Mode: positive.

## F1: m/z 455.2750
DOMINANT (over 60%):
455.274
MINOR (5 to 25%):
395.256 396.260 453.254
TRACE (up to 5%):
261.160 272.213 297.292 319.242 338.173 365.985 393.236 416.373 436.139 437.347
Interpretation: Ion C26H40NaO5+, likely [M+Na]+ of C26H40O5; structure open. Class: Steroids and steroid derivatives. This ion alone may not settle the call. Eluted at 22.8 min.

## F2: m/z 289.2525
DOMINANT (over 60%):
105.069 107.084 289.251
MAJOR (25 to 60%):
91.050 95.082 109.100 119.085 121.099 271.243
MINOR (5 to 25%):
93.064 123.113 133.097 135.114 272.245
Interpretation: Composition C20H33O+; not identified further. Eluted at 23.9 min.
Peak assignments: m/z 289.251 precursor; m/z 271.243 C20H31+ (loss of H2O); m/z 121.099 C9H13+ (loss of C11H20O); m/z 119.085 C9H11+ (loss of C11H22O); m/z 109.100 C8H13+ (loss of C12H20O); m/z 107.084 C8H11+ (loss of C12H22O); m/z 105.069 C8H9+ (loss of C12H24O)

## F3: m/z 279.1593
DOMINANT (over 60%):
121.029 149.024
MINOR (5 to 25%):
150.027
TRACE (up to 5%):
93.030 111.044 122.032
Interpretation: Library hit: Dibutyl phthalate; C16H22O4; [M+H]+; C(CCC)OC(=O)c1ccccc1C(=O)OCCCC. The spectrum does not separate it from Diisobutyl phthalate (CC(C)COC(=O)c1ccccc1C(=O)OCC(C)C). (Benzenoids / Benzene and substituted derivatives). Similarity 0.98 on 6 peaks. Eluted at 24.9 min.
Peak assignments: m/z 149.024 C8H5O3+ (loss of C8H18O); m/z 121.029 C7H5O2+ (loss of C9H18O2); m/z 111.044 C6H7O2+ (loss of C10H16O2)

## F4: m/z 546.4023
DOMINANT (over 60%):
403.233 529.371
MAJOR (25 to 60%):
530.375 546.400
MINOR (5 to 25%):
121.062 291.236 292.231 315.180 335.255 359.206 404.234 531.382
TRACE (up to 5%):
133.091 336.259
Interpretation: Composition C29H56NO8+; not identified further. Eluted at 25.3 min.
Peak assignments: m/z 546.400 precursor; m/z 529.371 C29H53O8+ (loss of NH3); m/z 403.233 C20H35O8+ (loss of C9H21N); m/z 359.206 C18H31O7+ (loss of C11H25NO); m/z 315.180 C16H27O6+

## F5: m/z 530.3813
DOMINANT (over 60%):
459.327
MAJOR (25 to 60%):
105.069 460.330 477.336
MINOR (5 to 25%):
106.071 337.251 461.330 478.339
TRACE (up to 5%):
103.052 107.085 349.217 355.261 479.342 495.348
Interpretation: Ion C32H52NO5+, likely [M+NH4]+ of C32H48O5; structure open. Eluted at 25.5 min.
Peak assignments: m/z 477.336 C32H45O3+ (loss of 2 H2O + NH3); m/z 459.327 C32H43O2+ (loss of H9NO3); m/z 337.251 C24H33O+ (loss of C8H19NO4); m/z 105.069 C8H9+
Structure candidates for C32H48O5 [M+NH4]+, most likely first: Cc1ccc(COC(=O)CCC(C)C2CCC3C4C(O)CC5CC(O)CCC5(C)C4CC(O)C23C)cc1: 16%; CC(CCC(=O)OCCc1ccccc1)C1CCC2C3C(O)CC4CC(O)CCC4(C)C3CC(O)C12C (in silico): 11%; not listed: 73%

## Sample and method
Sample origin: Bacteria (unidentified marine isolate)
Instrument: micrOTOF-Q II
Preparation in this study: Cultures in A1 liquid medium extracted with ethyl acetate; reverse phase C18 LC-MS on micrOTOF-Q II, electrospray positive mode.
This injection: material: bacterial culture extract; insecticidal activity class: C; method: C18 reverse phase, ESI positive, micrOTOF-Q II; medium: A1 liquid medium; extract: ethyl acetate
Project: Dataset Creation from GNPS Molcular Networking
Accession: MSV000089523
